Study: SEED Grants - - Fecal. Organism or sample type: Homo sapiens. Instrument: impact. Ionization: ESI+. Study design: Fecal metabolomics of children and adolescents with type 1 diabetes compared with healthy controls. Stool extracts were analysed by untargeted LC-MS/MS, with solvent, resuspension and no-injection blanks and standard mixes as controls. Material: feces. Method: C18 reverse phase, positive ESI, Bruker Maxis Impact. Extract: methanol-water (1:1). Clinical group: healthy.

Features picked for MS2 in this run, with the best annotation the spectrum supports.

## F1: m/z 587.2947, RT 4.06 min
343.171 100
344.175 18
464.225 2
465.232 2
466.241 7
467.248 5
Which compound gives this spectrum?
Likely formula C33H38N4O6 ([M+H]+, ion C33H39N4O6+).
Possible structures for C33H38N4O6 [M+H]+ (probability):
C=CC1=C(C)C(Cc2[nH]c(C=C3N=C(CC4NC(=O)C(C)=C4C=C)C(C)=C3CCC(=O)O)c(CCC(=O)O)c2C)NC1=O (in silico), p=0.13
not listed, p=0.87

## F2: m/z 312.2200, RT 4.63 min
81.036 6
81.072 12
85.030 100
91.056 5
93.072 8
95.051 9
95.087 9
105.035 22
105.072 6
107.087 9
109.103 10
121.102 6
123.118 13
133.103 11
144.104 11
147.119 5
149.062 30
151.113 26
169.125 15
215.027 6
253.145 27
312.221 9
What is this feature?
Fragment formulas: 253.145 C14H21O4+, 169.125 C10H17O2+, 151.113 C10H15O+, 123.118 C9H15+, 105.035 C7H5O+, 85.030 C4H5O2+. Composition C17H30NO4+; not identified further.

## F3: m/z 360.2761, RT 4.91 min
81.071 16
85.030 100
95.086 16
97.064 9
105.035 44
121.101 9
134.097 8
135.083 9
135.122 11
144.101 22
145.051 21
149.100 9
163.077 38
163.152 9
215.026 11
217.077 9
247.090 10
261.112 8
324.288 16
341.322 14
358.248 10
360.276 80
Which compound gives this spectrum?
Fragments are those of a acylcarnitine. Mass fits CAR 12:0;O, C19H37NO5, as [M+H]+.

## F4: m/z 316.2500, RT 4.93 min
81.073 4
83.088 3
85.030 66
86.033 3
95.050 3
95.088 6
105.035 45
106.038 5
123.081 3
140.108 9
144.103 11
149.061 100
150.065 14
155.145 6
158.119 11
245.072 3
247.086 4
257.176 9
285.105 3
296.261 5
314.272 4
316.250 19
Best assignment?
Level 3: CAR 10:0 | C17H33NO4 | [M+H]+.

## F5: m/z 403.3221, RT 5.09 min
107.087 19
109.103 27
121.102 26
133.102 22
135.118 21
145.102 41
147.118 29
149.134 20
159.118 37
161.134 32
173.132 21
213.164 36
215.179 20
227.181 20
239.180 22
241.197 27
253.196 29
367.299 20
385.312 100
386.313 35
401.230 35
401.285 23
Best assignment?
Composition C26H43O3+; not identified further.
